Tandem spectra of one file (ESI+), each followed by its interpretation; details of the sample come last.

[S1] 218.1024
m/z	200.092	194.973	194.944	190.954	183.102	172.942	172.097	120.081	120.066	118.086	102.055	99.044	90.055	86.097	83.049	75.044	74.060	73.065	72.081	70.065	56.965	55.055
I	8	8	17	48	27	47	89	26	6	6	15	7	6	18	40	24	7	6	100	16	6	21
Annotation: Likely formula C9H15NO5 ([M+H]+, ion C9H16NO5+). Likely class: Carboxylic acids and derivatives. tR 85 s.
Peaks:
55.055: C4H7+
70.065: C4H8N+
72.081: C4H10N+
73.065: C4H9O+
74.060: C3H8NO+
75.044: C3H7O2+
83.049: C5H7O+
86.097: C5H12N+
90.055: C3H8NO2+
99.044: C5H7O2+
102.055: C4H8NO2+
118.086: C5H12NO2+
120.066: C4H10NO3+
120.081: C8H10N+
172.097: C8H14NO3+
200.092: C9H14NO4+
Possible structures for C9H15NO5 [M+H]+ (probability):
2-(3-carboxypropanoylamino)-3-methylbutanoic acid, CC(C)C(NC(=O)CCC(=O)O)C(=O)O 41%
not listed 59%

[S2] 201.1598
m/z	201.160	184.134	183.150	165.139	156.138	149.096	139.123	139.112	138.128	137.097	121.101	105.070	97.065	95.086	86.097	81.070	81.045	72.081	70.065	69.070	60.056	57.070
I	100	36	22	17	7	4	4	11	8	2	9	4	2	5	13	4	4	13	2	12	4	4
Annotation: The ion is C10H21N2O2+. tR 107 s.
Peaks:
57.070: C4H9+
69.070: C5H9+
70.065: C4H8N+
72.081: C4H10N+
81.045: C4H5N2+
81.070: C6H9+
86.097: C5H12N+
95.086: C7H11+
97.065: C6H9O+
105.070: C8H9+
121.101: C9H13+
137.097: C9H13O+
138.128: C9H16N+
139.112: C9H15O+
139.123: C8H15N2+
156.138: C9H18NO+
165.139: C10H17N2+
183.150: C10H19N2O+
184.134: C10H18NO2+
201.160: precursor

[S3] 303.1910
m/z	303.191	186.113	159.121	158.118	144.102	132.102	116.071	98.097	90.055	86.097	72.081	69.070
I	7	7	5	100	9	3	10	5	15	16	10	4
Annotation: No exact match. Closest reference: H-Pro-Val-OH, CC(C)C(NC(=O)C1CCCN1)C(=O)O ([M+H]+ 215.1390), shifted by +88.0524 (+C4H8O2). (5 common, 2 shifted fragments) That gives C14H26N2O5 ([M+H]+). Treat the relationship as a lead only. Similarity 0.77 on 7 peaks. tR 106 s.
Peaks:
69.070: C5H9+
72.081: C4H10N+
86.097: C5H12N+
116.071: C5H10NO2+
158.118: C8H16NO2+
303.191: precursor

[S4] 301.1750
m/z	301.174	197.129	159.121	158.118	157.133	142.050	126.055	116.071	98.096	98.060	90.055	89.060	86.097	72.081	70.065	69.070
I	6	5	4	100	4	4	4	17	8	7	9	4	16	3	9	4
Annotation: Likely formula C14H24N2O5 ([M+H]+, ion C14H25N2O5+). Likely class: Carboxylic acids and derivatives. tR 92 s.
Peaks:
70.065: C4H8N+
86.097: C5H12N+
89.060: C4H9O2+
90.055: C3H8NO2+
98.060: C5H8NO+
98.096: C6H12N+
116.071: C5H10NO2+
126.055: C6H8NO2+
157.133: C8H17N2O+
158.118: C8H16NO2+
197.129: C10H17N2O2+
301.174: precursor

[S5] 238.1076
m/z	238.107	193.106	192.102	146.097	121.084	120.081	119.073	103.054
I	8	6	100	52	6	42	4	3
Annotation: Likely formula C12H15NO4 ([M+H]+, ion C12H16NO4+). Likely class: Carboxylic acids and derivatives. tR 32 s.
Peaks:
120.081: C8H10N+
146.097: C10H12N+
192.102: C11H14NO2+
238.107: precursor
Possible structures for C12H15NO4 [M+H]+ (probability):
1-carboxyethylphenylalanine, CC(NC(Cc1ccccc1)C(=O)O)C(=O)O 30%
not listed 70%

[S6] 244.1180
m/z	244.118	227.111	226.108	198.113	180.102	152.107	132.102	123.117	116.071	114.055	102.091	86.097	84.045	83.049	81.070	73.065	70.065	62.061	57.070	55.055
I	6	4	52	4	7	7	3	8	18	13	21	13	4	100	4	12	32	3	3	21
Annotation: Likely formula C11H17NO5 ([M+H]+, ion C11H18NO5+). Likely class: Carboxylic acids and derivatives. tR 113 s.
Peaks:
55.055: C4H7+
70.065: C4H8N+
73.065: C4H9O+
83.049: C5H7O+
84.045: C4H6NO+
86.097: C5H12N+
102.091: C5H12NO+
114.055: C5H8NO2+
116.071: C5H10NO2+
123.117: C9H15+
152.107: C9H14NO+
180.102: C10H14NO2+
198.113: C10H16NO3+
226.108: C11H16NO4+
244.118: precursor

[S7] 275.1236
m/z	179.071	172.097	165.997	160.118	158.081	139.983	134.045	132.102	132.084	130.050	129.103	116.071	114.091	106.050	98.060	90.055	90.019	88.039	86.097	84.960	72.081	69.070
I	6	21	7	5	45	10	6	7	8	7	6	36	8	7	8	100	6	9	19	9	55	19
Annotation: Likely formula C11H18N2O6 ([M+H]+, ion C11H19N2O6+). Likely class: Carboxylic acids and derivatives. tR 64 s.
Peaks:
69.070: C5H9+
72.081: C4H10N+
86.097: C5H12N+
88.039: C3H6NO2+
90.019: C2H4NO3+
90.055: C3H8NO2+
98.060: C5H8NO+
106.050: C3H8NO3+
114.091: C6H12NO+
116.071: C5H10NO2+
129.103: C6H13N2O+
130.050: C5H8NO3+
132.102: C6H14NO2+
134.045: C4H8NO4+
158.081: C7H12NO3+
172.097: C8H14NO3+
179.071: C10H11O3+

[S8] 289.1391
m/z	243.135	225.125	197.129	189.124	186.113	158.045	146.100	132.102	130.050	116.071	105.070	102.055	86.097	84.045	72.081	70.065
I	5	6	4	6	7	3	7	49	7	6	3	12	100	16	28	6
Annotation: Likely formula C12H20N2O6 ([M+H]+, ion C12H21N2O6+). Likely class: Carboxylic acids and derivatives. tR 104 s.
Peaks:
70.065: C4H8N+
72.081: C4H10N+
84.045: C4H6NO+
86.097: C5H12N+
102.055: C4H8NO2+
116.071: C5H10NO2+
130.050: C5H8NO3+
132.102: C6H14NO2+
186.113: C9H16NO3+
189.124: C8H17N2O3+
197.129: C10H17N2O2+
225.125: C11H17N2O3+
243.135: C11H19N2O4+
Possible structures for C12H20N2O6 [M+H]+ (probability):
CCC(C)C(NC(=O)CNC(=O)CCC(=O)O)C(=O)O (in silico) 15%
not listed 85%

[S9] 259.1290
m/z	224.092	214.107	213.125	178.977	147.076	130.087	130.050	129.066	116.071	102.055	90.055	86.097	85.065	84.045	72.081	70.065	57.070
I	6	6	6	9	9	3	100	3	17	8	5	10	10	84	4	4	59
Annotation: Likely formula C11H18N2O5 ([M+H]+, ion C11H19N2O5+). Likely class: Carboxylic acids and derivatives. tR 112 s.
Peaks:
57.070: C4H9+
72.081: C4H10N+
84.045: C4H6NO+
85.065: C5H9O+
86.097: C5H12N+
90.055: C3H8NO2+
102.055: C4H8NO2+
116.071: C5H10NO2+
130.050: C5H8NO3+
147.076: C5H11N2O3+
213.125: C10H17N2O3+
214.107: C10H16NO4+
224.092: C11H14NO4+
Possible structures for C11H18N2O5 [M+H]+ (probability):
CCC(C)C(=O)C(=O)NC(CCC(N)=O)C(=O)O (in silico) 10%
not listed 90%

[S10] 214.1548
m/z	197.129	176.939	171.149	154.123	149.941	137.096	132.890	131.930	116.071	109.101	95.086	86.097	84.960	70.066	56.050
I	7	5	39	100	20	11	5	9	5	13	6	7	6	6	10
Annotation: Ion formula probably C10H20N3O2+. tR 85 s.
Peaks:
56.050: C3H6N+
70.066: C4H8N+
86.097: C5H12N+
95.086: C7H11+
109.101: C8H13+
116.071: C5H10NO2+
137.096: C9H13O+
154.123: C9H16NO+
171.149: C9H19N2O+
197.129: C10H17N2O2+
Possible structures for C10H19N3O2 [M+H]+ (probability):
2-[1-(aminomethyl)cyclohexyl]-N-carbamoylacetamide, NCC1(CC(=O)NC(N)=O)CCCCC1 12%
6-[(4S,5R)-5-methyl-2-oxoimidazolidin-4-yl]hexanamide, CC1NC(=O)NC1CCCCCC(N)=O 7%
not listed 81%

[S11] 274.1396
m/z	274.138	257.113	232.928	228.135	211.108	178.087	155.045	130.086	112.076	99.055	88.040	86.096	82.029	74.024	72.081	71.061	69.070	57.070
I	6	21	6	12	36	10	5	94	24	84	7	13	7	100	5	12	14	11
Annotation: Likely formula C11H19N3O5 ([M+H]+, ion C11H20N3O5+). Likely class: Carboxylic acids and derivatives. tR 117 s.
Peaks:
57.070: C4H9+
69.070: C5H9+
71.061: C3H7N2+
72.081: C4H10N+
74.024: C2H4NO2+
82.029: C4H4NO+
86.096: C5H12N+
88.040: C3H6NO2+
99.055: C4H7N2O+
112.076: C6H10NO+
130.086: C6H12NO2+
155.045: C6H7N2O3+
178.087: C10H12NO2+
211.108: C10H15N2O3+
228.135: C10H18N3O3+
257.113: C11H17N2O5+
274.138: precursor

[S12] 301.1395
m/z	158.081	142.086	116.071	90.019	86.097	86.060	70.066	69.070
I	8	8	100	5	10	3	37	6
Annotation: Likely formula C13H20N2O6 ([M+H]+, ion C13H21N2O6+). Likely class: Carboxylic acids and derivatives. tR 113 s.
Peaks:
69.070: C5H9+
70.066: C4H8N+
86.097: C5H12N+
90.019: C2H4NO3+
116.071: C5H10NO2+
142.086: C7H12NO2+
158.081: C7H12NO3+
Possible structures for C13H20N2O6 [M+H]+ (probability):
CCC(C)C(NC(=O)C(=O)O)C(=O)N1CCCC1C(=O)O (in silico) 7%
CC(C)CC(NC(=O)C(=O)O)C(=O)N1CCCC1C(=O)O (in silico) 4%
not listed 89%

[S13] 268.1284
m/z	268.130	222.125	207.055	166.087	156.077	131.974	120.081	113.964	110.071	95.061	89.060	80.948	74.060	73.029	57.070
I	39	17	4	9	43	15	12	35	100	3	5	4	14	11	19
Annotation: Likely formula C12H17N3O4 ([M+H]+, ion C12H18N3O4+). Likely class: Carboxylic acids and derivatives. tR 76 s.
Peaks:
57.070: C4H9+
73.029: C3H5O2+
74.060: C3H8NO+
89.060: C4H9O2+
110.071: C5H8N3+
120.081: C8H10N+
156.077: C6H10N3O2+
166.087: C9H12NO2+
222.125: C11H16N3O2+
268.130: precursor
Possible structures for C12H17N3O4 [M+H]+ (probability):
CC(=O)CCCC(=O)NC(Cc1cnc[nH]1)C(=O)O (in silico) 17%
CC(C)CC(=O)C(=O)NC(Cc1cnc[nH]1)C(=O)O (in silico) 3%
not listed 80%

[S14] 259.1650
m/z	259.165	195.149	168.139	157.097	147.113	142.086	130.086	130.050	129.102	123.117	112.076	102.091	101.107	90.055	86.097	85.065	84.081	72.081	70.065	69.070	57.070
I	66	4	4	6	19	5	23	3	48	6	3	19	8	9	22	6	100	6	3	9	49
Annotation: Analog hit: Lys-C5:0 | CCCCC(=O)NC(CCCCN)C(=O)O | [M+H]+ | delta +27.9949 | +CO. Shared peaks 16, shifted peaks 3. Formula C12H22N2O4, [M+H]+. The link is tentative. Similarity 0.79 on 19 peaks. tR 97 s.
Peaks:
57.070: C4H9+
69.070: C5H9+
70.065: C4H8N+
72.081: C4H10N+
84.081: C5H10N+
85.065: C5H9O+
86.097: C5H12N+
101.107: C5H13N2+
102.091: C5H12NO+
112.076: C6H10NO+
129.102: C6H13N2O+
130.050: C5H8NO3+
130.086: C6H12NO2+
142.086: C7H12NO2+
147.113: C6H15N2O2+
157.097: C7H13N2O2+
168.139: C10H18NO+
195.149: C11H19N2O+
259.165: precursor

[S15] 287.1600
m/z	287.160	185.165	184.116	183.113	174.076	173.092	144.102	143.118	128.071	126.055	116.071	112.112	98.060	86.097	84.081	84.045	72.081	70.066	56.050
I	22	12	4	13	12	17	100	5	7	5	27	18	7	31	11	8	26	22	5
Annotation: Likely formula C13H22N2O5 ([M+H]+, ion C13H23N2O5+). Likely class: Carboxylic acids and derivatives. tR 40 s.
Peaks:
56.050: C3H6N+
70.066: C4H8N+
72.081: C4H10N+
84.045: C4H6NO+
84.081: C5H10N+
86.097: C5H12N+
98.060: C5H8NO+
112.112: C7H14N+
116.071: C5H10NO2+
126.055: C6H8NO2+
128.071: C6H10NO2+
143.118: C7H15N2O+
144.102: C7H14NO2+
173.092: C7H13N2O3+
174.076: C7H12NO4+
183.113: C9H15N2O2+
185.165: C10H21N2O+
287.160: precursor

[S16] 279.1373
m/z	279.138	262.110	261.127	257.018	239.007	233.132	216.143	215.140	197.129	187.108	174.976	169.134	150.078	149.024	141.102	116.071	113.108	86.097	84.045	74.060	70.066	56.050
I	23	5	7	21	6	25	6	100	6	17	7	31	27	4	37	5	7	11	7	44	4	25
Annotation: Likely formula C11H22N2O4S ([M+H]+, ion C11H23N2O4S+). Likely class: Carboxylic acids and derivatives. tR 36 s.
Peaks:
56.050: C3H6N+
70.066: C4H8N+
74.060: C3H8NO+
84.045: C4H6NO+
86.097: C5H12N+
113.108: C6H13N2+
116.071: C5H10NO2+
141.102: C7H13N2O+
149.024: C8H5O3+
169.134: C9H17N2O+
187.108: C8H15N2O3+
197.129: C10H17N2O2+
215.140: C10H19N2O3+
233.132: C10H21N2O2S+
261.127: C11H21N2O3S+
262.110: C11H20NO4S+
279.138: precursor
Possible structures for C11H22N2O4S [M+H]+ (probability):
CC(C)CC(NC(=O)C(N)CCS(C)=O)C(=O)O (in silico) 9%
CCC(C)C(NC(=O)C(N)CCS(C)=O)C(=O)O (in silico) 7%
not listed 84%

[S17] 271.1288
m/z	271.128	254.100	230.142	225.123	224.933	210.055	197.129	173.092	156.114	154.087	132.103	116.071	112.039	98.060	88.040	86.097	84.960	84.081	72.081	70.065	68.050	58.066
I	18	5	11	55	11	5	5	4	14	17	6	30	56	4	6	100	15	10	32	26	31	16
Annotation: Likely formula C12H18N2O5 ([M+H]+, ion C12H19N2O5+). Likely class: Carboxylic acids and derivatives. tR 96 s.
Peaks:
58.066: C3H8N+
68.050: C4H6N+
70.065: C4H8N+
72.081: C4H10N+
84.081: C5H10N+
86.097: C5H12N+
88.040: C3H6NO2+
112.039: C5H6NO2+
116.071: C5H10NO2+
132.103: C6H14NO2+
154.087: C8H12NO2+
197.129: C10H17N2O2+
225.123: C11H17N2O3+
271.128: precursor

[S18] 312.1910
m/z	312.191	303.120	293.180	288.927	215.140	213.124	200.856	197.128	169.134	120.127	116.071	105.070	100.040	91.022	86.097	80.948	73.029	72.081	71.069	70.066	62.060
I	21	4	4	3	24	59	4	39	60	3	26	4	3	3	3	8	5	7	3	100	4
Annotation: Putatively Val-pro-pro (C15H25N3O4, [M+H]+): C1CCN(C(=O)C2CCCN2C(=O)C(N)C(C)C)C1C(=O)O. Belongs to Organic Polymers / Polypeptides. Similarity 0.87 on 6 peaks. tR 42 s.
Peaks:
70.066: C4H8N+ pyrrolinium (proline/pyrrolidine immonium)
72.081: C4H10N+ valine immonium
116.071: C5H10NO2+ (*N1CCCC1C(=O)O)
169.134: C9H17N2O+ (*C1CCCN1C(=O)C(N)C(C)C)
197.128: C10H17N2O2+ (*C(=O)C1CCCN1C(=O)C(N)C(C)C)
213.124: C10H17N2O3+ (*N1CCCC1C(=O)N1CCCC1C(=O)O)
312.191: precursor

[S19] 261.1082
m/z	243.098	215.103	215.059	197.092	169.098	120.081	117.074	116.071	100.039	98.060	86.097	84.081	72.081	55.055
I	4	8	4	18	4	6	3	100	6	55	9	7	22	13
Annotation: Likely formula C10H16N2O6 ([M+H]+, ion C10H17N2O6+). Likely class: Carboxylic acids and derivatives. tR 109 s.
Peaks:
55.055: C4H7+
72.081: C4H10N+
84.081: C5H10N+
86.097: C5H12N+
98.060: C5H8NO+
100.039: C4H6NO2+
116.071: C5H10NO2+
120.081: C8H10N+
197.092: C9H13N2O3+
215.103: C9H15N2O4+
Possible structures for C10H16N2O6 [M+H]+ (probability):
CNC(CCC(=O)O)C(=O)NC(C(C)=O)C(=O)O (in silico) 13%
not listed 87%

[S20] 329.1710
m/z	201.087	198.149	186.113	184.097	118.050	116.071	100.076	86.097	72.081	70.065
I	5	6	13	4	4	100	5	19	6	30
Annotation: Likely formula C15H24N2O6 ([M+H]+, ion C15H25N2O6+). Likely class: Carboxylic acids and derivatives. tR 127 s.
Peaks:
70.065: C4H8N+
72.081: C4H10N+
86.097: C5H12N+
100.076: C5H10NO+
116.071: C5H10NO2+
118.050: C4H8NO3+
184.097: C9H14NO3+
186.113: C9H16NO3+
198.149: C11H20NO2+
201.087: C8H13N2O4+
Possible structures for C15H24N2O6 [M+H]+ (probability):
CCC(C)C(NC(=O)CCC(=O)O)C(=O)N1CCCC1C(=O)O (in silico) 16%
CC(C)CC(NC(=O)CC(O)C=O)C(=O)N1CCCC1C(=O)O 5%
not listed 79%

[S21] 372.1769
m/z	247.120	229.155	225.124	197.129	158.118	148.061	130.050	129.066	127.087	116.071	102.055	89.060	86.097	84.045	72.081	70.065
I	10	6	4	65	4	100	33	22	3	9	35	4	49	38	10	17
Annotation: Likely formula C16H25N3O7 ([M+H]+, ion C16H26N3O7+). Likely class: Polypeptides. tR 89 s.
Peaks:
70.065: C4H8N+
72.081: C4H10N+
84.045: C4H6NO+
86.097: C5H12N+
102.055: C4H8NO2+
116.071: C5H10NO2+
129.066: C5H9N2O2+
130.050: C5H8NO3+
148.061: C5H10NO4+
197.129: C10H17N2O2+
229.155: C11H21N2O3+
Possible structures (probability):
CC(C)CC(NC(=O)C1CCC(=O)N1)C(=O)NC(CCC(=O)O)C(=O)O as [M+H]+ (in silico) 15%
Glu-Leu-Glu, CC(C)CC(NC(=O)C(N)CCC(=O)O)C(=O)NC(CCC(=O)O)C(=O)O as [M+H-H2O]+ 10%
not listed 75%

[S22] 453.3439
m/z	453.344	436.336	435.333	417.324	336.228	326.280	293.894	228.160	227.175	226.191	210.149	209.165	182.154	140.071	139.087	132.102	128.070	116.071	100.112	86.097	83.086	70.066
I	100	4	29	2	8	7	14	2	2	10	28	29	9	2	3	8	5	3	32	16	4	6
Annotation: The ion is C24H45N4O4+. Likely class: Lactams. tR 130 s.
Peaks:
70.066: C4H8N+
83.086: C6H11+
86.097: C5H12N+
100.112: C6H14N+
116.071: C5H10NO2+
128.070: C6H10NO2+
132.102: C6H14NO2+
139.087: C7H11N2O+
140.071: C7H10NO2+
182.154: C11H20NO+
209.165: C12H21N2O+
210.149: C12H20NO2+
226.191: C12H24N3O+
227.175: C12H23N2O2+
228.160: C12H22NO3+
326.280: C18H36N3O2+
336.228: C18H30N3O3+
417.324: C24H41N4O2+
435.333: C24H43N4O3+
453.344: precursor

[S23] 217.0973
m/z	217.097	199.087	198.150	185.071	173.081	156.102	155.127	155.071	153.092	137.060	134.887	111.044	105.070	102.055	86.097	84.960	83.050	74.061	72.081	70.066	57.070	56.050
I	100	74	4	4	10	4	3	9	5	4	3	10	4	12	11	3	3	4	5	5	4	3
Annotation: Likely formula C12H12N2O2 ([M+H]+, ion C12H13N2O2+). tR 114 s.
Peaks:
56.050: C3H6N+
57.070: C4H9+
70.066: C4H8N+
74.061: C3H8NO+
83.050: C5H7O+
102.055: C4H8NO2+
105.070: C8H9+
111.044: C6H7O2+
137.060: C8H9O2+
185.071: C11H9N2O+
199.087: C12H11N2O+
217.097: precursor
Possible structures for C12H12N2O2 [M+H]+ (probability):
2-[(E)-hydroxyiminomethyl]-5,7-dimethylquinolin-8-ol, Cc1cc(C)c2ccc(C=NO)nc2c1O 33%
Caerulomycin F, COc1cc(CO)nc(-c2ccccn2)c1 6%
ON=C1CCc2cc3c(cc21)C(=NO)CC3 3%
not listed 58%

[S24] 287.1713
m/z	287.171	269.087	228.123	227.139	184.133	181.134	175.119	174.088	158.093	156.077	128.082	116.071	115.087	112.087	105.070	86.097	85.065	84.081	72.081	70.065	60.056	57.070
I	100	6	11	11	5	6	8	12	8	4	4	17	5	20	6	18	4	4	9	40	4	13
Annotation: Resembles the [M+H]+ spectrum of Arg-C5:0 (CCCCC(=O)NC(CCCNC(=N)N)C(=O)O, m/z 259.1765); the precursor differs by +CO. 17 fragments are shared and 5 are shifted. So [M+H]+ of C12H22N4O4. The link is tentative. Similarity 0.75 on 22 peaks. tR 106 s.
Peaks:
57.070: C4H9+
70.065: C4H8N+
72.081: C4H10N+
84.081: C5H10N+
85.065: C5H9O+
112.087: C5H10N3+
115.087: C5H11N2O+
116.071: C5H10NO2+
158.093: C6H12N3O2+
175.119: C6H15N4O2+
181.134: C10H17N2O+
184.133: C10H18NO2+
227.139: C11H19N2O3+
228.123: C11H18NO4+
287.171: precursor

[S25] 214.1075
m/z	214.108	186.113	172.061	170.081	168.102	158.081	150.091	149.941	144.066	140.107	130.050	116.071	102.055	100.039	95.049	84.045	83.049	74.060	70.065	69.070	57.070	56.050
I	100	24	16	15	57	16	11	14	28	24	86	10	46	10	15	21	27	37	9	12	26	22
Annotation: The ion is C10H16NO4+. Likely class: Carboxylic acids and derivatives. tR 127 s.
Peaks:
56.050: C3H6N+
57.070: C4H9+
69.070: C5H9+
70.065: C4H8N+
74.060: C3H8NO+
83.049: C5H7O+
84.045: C4H6NO+
95.049: C6H7O+
100.039: C4H6NO2+
102.055: C4H8NO2+
116.071: C5H10NO2+
130.050: C5H8NO3+
140.107: C8H14NO+
144.066: C6H10NO3+
150.091: C9H12NO+
158.081: C7H12NO3+
168.102: C9H14NO2+
170.081: C8H12NO3+
172.061: C7H10NO4+
186.113: C9H16NO3+
214.108: precursor

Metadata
Source given for the study: environmental samples
Acquired on: Q Exactive
Preparation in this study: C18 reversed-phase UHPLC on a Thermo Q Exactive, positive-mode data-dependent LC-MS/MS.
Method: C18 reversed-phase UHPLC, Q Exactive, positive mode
Project: EMP 500 Metabolomics
